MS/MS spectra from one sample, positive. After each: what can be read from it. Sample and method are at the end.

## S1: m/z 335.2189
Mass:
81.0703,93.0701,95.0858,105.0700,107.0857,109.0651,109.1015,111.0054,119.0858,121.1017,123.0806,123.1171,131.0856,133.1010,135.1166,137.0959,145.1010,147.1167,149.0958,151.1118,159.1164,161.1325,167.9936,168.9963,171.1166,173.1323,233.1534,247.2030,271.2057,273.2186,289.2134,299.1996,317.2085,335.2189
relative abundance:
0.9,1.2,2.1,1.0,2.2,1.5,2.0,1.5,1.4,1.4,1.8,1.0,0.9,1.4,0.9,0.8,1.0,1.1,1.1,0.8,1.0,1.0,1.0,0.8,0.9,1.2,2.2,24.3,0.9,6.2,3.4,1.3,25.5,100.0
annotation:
-,C7H9+,C7H11+,-,C8H11+,C7H9O+,C8H13+,C3H4NaO3+,C9H11+,C9H13+,C8H11O+,-,-,C10H13+,-,-,-,C11H15+,C10H13O+,-,-,-,-,-,-,C13H17+,C15H21O2+,C15H28NaO+,-,C17H30NaO+,C17H30NaO2+,-,C18H30NaO3+,C18H32NaO4+ (precursor)
Call: Ion C18H32NaO4+, likely [M+Na]+ of C18H32O4; structure open. tR 9.6 min.

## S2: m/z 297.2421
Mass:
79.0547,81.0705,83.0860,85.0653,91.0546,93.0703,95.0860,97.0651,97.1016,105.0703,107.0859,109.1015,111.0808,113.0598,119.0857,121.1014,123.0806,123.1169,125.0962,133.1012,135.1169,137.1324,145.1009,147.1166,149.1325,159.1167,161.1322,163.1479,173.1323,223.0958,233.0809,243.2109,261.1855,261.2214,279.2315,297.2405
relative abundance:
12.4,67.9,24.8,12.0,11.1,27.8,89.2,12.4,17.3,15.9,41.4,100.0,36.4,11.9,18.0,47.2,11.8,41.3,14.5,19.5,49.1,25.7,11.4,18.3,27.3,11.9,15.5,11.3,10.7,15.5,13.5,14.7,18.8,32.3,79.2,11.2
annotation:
C6H7+,C6H9+,C6H11+,C5H9O+,C7H7+,C7H9+,C7H11+,C6H9O+,C7H13+,C8H9+,C8H11+,C8H13+,C7H11O+,C6H9O2+,C9H11+,C9H13+,C8H11O+,C9H15+,C8H13O+,C10H13+,C10H15+,C10H17+,C11H13+,C11H15+,C11H17+,C12H15+,C12H17+,C12H19+,-,-,-,C18H27+,-,C18H29O+,C18H31O2+,C18H33O3+ (precursor)
Call: Ion formula C18H33O3+; adduct and structure open. tR 9.7 min.

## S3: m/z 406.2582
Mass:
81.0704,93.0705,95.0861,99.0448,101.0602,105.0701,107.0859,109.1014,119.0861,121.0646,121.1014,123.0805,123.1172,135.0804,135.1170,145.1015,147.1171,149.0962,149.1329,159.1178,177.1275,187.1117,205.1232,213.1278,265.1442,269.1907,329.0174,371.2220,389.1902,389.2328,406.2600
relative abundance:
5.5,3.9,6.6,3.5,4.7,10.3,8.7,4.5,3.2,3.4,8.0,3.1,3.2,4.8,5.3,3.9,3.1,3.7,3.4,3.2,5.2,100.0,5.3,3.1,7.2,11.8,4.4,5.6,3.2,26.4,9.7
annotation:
C6H9+,-,C7H11+,-,C5H9O2+,C8H9+,C8H11+,C8H13+,-,-,C9H13+,-,-,C9H11O+,C10H15+,-,-,-,-,-,C12H17O+,C13H15O+,C13H17O2+,-,C15H21O4+,C19H25O+,-,C23H31O4+,-,C23H33O5+,C23H36NO5+ (precursor)
Call: Ion formula probably C23H36NO5+. tR 9.7 min.

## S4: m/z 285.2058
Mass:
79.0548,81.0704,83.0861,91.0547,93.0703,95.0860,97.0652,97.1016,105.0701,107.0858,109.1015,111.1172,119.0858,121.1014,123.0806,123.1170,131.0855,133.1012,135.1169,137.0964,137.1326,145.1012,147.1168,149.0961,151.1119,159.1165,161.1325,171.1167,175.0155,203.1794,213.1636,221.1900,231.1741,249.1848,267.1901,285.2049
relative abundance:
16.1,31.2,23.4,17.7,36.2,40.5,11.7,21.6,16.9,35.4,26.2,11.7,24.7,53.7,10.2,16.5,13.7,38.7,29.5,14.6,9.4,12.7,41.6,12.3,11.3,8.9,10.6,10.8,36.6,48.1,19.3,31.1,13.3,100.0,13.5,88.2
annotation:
C6H7+,C6H9+,C6H11+,C7H7+,C7H9+,C7H11+,C6H9O+,C7H13+,C8H9+,C8H11+,C8H13+,-,C9H11+,C9H13+,C8H11O+,C9H15+,C10H11+,C10H13+,C10H15+,C9H13O+,-,C11H13+,C11H15+,C10H13O+,C10H15O+,-,-,C13H15+,-,C15H23+,C16H21+,-,C16H23O+,C16H25O2+,-,C16H29O4+ (precursor)
Call: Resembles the [M+H-H2O]+ spectrum of FA 18:2;O3 (m/z 311.2217); the precursor differs by -C2H2. That gives C16H29O4+. The scaffold is a hypothesis. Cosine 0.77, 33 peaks. tR 9.7 min.

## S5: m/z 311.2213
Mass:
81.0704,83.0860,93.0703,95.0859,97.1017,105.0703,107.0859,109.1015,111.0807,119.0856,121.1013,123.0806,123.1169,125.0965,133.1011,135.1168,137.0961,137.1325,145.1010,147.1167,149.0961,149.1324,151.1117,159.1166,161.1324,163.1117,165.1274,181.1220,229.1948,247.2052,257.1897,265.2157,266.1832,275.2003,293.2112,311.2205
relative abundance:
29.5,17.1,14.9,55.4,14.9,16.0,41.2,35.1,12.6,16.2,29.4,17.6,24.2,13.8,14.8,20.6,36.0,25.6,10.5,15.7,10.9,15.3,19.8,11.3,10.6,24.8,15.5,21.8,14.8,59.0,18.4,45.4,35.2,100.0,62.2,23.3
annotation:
C6H9+,C6H11+,C7H9+,C7H11+,C7H13+,C8H9+,C8H11+,C8H13+,C7H11O+,C9H11+,C9H13+,C8H11O+,C9H15+,C8H13O+,C10H13+,C10H15+,C9H13O+,C10H17+,C11H13+,C11H15+,C10H13O+,C11H17+,C10H15O+,C12H15+,C12H17+,C11H15O+,C11H17O+,C11H17O2+,C17H25+,C17H27O+,C18H25O+,C17H29O2+,-,C18H27O2+,C18H29O3+,C18H31O4+ (precursor)
Call: Ion formula C18H31O4+; adduct and structure open. tR 9.8 min.

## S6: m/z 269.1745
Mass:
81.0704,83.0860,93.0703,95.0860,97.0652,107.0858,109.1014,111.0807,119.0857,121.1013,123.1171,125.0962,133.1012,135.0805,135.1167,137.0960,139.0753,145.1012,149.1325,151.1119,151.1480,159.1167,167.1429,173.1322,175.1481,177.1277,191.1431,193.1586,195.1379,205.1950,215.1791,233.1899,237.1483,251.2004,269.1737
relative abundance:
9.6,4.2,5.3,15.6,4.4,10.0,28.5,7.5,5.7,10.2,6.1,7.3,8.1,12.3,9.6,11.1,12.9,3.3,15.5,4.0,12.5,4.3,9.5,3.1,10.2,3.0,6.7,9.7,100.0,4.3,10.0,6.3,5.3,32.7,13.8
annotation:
C6H9+,C6H11+,C7H9+,C7H11+,C6H9O+,C8H11+,C8H13+,C7H11O+,C9H11+,C9H13+,C9H15+,C8H13O+,C10H13+,C9H11O+,C10H15+,C9H13O+,C8H11O2+,-,C11H17+,-,C11H19+,C12H15+,C11H19O+,-,C13H19+,-,C13H19O+,C13H21O+,C12H19O2+,-,-,-,C14H21O3+,-,C15H25O4+ (precursor)
Call: Ion formula C15H25O4+; adduct and structure open. tR 9.8 min.

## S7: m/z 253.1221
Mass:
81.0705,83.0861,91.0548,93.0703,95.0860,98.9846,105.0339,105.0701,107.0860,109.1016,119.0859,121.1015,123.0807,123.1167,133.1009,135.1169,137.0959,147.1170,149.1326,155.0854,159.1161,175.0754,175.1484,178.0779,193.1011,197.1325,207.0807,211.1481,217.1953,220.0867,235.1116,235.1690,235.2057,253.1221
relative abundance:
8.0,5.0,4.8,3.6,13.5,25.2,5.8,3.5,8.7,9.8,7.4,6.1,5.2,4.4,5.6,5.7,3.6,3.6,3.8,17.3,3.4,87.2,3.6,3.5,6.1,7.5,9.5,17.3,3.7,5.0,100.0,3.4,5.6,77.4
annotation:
C6H9+,C6H11+,C7H7+,-,C7H11+,-,C7H5O+,-,C8H11+,-,C9H11+,C9H13+,C8H11O+,-,C10H13+,-,-,-,-,C12H11+,-,C11H11O2+,-,-,C15H13+,C15H17+,C15H11O+,-,-,-,C17H15O+,-,-,C17H17O2+ (precursor)
Call: Ion C17H17O2+, likely [M+H]+ of C17H16O2; structure open. tR 9.8 min.

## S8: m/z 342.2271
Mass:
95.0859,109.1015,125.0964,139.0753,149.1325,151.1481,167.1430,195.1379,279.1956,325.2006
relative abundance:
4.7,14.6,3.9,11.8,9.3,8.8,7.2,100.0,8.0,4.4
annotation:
C7H11+,C8H13+,-,C8H11O2+,C11H17+,C11H19+,C11H19O+,C12H19O2+,C17H27O3+,C18H29O5+
Call: Ion formula C18H32NO5+; adduct and structure open. tR 9.8 min.

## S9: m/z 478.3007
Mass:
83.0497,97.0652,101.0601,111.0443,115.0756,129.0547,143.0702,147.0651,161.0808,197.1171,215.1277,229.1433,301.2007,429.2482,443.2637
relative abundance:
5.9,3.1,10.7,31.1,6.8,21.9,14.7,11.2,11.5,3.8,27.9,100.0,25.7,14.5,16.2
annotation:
C5H7O+,-,C5H9O2+,C6H7O2+,C6H11O2+,C6H9O3+,C7H11O3+,C6H11O4+,C7H13O4+,-,C11H19O4+,C12H21O4+,C16H29O5+,C22H37O8+,C23H39O8+
Call: Ion C23H44NO9+, likely [M+NH4]+ of C23H40O9; structure open. tR 9.8 min.

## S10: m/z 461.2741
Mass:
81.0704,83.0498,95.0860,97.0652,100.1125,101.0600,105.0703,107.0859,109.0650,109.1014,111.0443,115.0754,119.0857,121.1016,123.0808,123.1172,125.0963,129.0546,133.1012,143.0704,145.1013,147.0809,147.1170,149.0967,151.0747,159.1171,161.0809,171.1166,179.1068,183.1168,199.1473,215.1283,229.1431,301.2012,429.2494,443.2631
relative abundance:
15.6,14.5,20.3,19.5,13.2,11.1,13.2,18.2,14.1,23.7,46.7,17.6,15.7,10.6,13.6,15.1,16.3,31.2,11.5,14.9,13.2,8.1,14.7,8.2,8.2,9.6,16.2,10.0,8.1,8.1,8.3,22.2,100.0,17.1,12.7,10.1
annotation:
C6H9+,C5H7O+,C7H11+,C6H9O+,-,C5H9O2+,C8H9+,C8H11+,C7H9O+,C8H13+,C6H7O2+,C6H11O2+,C9H11+,C9H13+,C8H11O+,C9H15+,C8H13O+,C6H9O3+,C10H13+,C7H11O3+,C11H13+,C10H11O+,C11H15+,C10H13O+,C9H11O2+,C12H15+,C7H13O4+,C13H15+,C11H15O2+,C14H15+,C15H19+,C11H19O4+,C12H21O4+,C16H29O5+,C22H37O8+,C23H39O8+
Call: Ion C23H41O9+, likely [M+H]+ of C23H40O9; structure open. tR 9.8 min.

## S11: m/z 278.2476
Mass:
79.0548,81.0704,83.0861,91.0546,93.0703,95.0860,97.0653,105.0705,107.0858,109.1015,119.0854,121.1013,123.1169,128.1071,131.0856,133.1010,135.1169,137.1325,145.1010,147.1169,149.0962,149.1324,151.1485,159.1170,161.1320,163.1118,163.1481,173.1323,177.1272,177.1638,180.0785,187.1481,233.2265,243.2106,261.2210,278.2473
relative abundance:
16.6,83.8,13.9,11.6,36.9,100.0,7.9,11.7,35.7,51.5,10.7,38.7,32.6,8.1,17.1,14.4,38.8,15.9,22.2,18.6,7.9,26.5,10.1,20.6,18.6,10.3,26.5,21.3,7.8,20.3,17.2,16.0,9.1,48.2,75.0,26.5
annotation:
C6H7+,C6H9+,C6H11+,C7H7+,C7H9+,C7H11+,C6H9O+,C8H9+,C8H11+,C8H13+,C9H11+,C9H13+,C9H15+,C7H14NO+,C10H11+,C10H13+,C10H15+,C10H17+,C11H13+,C11H15+,C10H13O+,C11H17+,C11H19+,-,C12H17+,C11H15O+,C12H19+,-,C12H17O+,C13H21+,-,-,C17H29+,C18H27+,C18H29O+,C18H32NO+ (precursor)
Call: Ion formula C18H32NO+; adduct and structure open. tR 9.8 min.

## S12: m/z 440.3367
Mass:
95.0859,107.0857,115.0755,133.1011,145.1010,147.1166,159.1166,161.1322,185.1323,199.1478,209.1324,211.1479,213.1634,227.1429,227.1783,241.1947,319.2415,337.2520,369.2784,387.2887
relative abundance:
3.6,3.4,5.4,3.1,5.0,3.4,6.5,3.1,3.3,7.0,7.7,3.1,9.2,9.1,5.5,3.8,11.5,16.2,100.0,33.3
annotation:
-,-,C6H11O2+,-,-,-,C12H15+,-,-,C15H19+,C16H17+,-,C16H21+,-,-,C18H25+,-,C24H33O+,C25H37O2+,C25H39O3+
Call: Level 3: C25H42O5 | [M+NH4]+ | Cholic Acid, Methyl Ester or isomer | C12(C)CCC(O)CC1CC(O)C1C2CC(O)C2(C)C(C(C)CCC(=O)OC)CCC12. Belongs to Lipids and lipid-like molecules > Steroids and steroid derivatives. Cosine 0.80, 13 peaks. tR 9.9 min.

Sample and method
Source given for the study: environmental samples
Mass spectrometer: Q Exactive
Preparation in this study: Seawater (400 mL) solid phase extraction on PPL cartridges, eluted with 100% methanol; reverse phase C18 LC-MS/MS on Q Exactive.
Sample: depth (m): 10; material: seawater dissolved organic matter; method: C18 reverse phase, Q Exactive; setting: reef; extract: solid phase extraction (PPL), methanol elution
Title: DOM samples from Aruba 2019
Repository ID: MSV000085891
